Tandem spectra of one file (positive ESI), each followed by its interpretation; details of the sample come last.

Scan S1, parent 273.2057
57.0341, 1000 C3H5O+
117.0546, 926 C5H9O3+
61.0290, 212 C2H5O2+
83.0857, 78 C6H11+
206.0553, 68
69.0702, 51 C5H9+
55.0548, 38
75.0446, 32
71.0856, 25
68.0088, 24
107.0853, 24
137.9723, 22
ID: Ion C15H29O4+, likely [M+H]+ of C15H28O4; structure open. RT = 265 s.
Ranked candidates for C15H28O4 [M+H]+: 0.43 (2-nonyl-1,3-dioxolan-4-yl)methyl acetate, CCCCCCCCCC1OCC(COC(C)=O)O1; 0.57 other

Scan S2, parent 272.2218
254.2110, 1000 C15H28NO2+
208.2059, 346 C14H26N+
95.0858, 219 C7H11+
109.1018, 181 C8H13+
69.0707, 180 C5H9+
81.0706, 175 C6H9+
191.1799, 161 C14H23+
152.1438, 159 C10H18N+
135.1174, 142 C10H15+
67.0550, 133 C5H7+
121.1016, 119 C9H13+
97.1018, 107 C7H13+
83.0863, 97 C6H11+
138.1277, 96 C9H16N+
93.0705, 95 C7H9+
57.0706, 92 C4H9+
123.1171, 88 C9H15+
71.0862, 87 C5H11+
97.0654, 83 C6H9O+
107.0859, 75 C8H11+
166.1596, 74 C11H20N+
209.1908, 72 C14H25O+
ID: Ion C15H30NO3+, likely [M+H]+ of C15H29NO3; structure open. RT = 262 s.
Ranked candidates for C15H29NO3 [M+H]+: 0.16 15-amino-15-oxopentadecanoic acid, NC(=O)CCCCCCCCCCCCCC(=O)O (in silico); 0.84 other

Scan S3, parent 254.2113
95.0859, 1000 C7H11+
69.0705, 972 C5H9+
254.2115, 896 precursor
208.2056, 844 C14H26N+
109.1014, 709 C8H13+
81.0703, 666 C6H9+
83.0859, 614 C6H11+
67.0548, 549 C5H7+
121.1011, 521 C9H13+
135.1165, 424 C10H15+
97.1014, 409 C7H13+
152.1431, 401 C10H18N+
93.0701, 365 C7H9+
57.0705, 349 C4H9+
138.1274, 320 C9H16N+
71.0860, 308 C5H11+
107.0859, 297 C8H11+
191.1790, 296 C14H23+
55.0549, 259 C4H7+
124.1118, 206 C8H14N+
79.0545, 199 C6H7+
114.0913, 193 C6H12NO+
ID: The ion is C15H28NO2+. Possibly an in-source product of S2. RT = 262 s

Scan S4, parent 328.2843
74.0969, 1000 C4H12N+
220.8062, 117
57.0705, 106 C4H9+
298.1288, 53
255.2861, 34
204.1483, 31
57.0673, 30
201.8887, 27
ID: The ion is C19H38NO3+. RT = 266 s

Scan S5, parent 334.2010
136.0756, 1000 C8H10NO+
165.0545, 595 C9H9O3+
182.0810, 452 C9H12NO3+
123.0438, 130 C7H7O2+
224.0589, 85
224.0377, 72
119.0493, 71 C8H7O+
67.0549, 68 C5H7+
ID: Ion C19H28NO4+, likely [M+H]+ of C19H27NO4; structure open. Class: Carboxylic acids and derivatives. RT = 261 s

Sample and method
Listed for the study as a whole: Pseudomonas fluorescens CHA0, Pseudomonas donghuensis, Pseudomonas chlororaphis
MS platform: Q Exactive HF
Preparation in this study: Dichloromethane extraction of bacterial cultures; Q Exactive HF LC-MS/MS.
Extract: dichloromethane
Data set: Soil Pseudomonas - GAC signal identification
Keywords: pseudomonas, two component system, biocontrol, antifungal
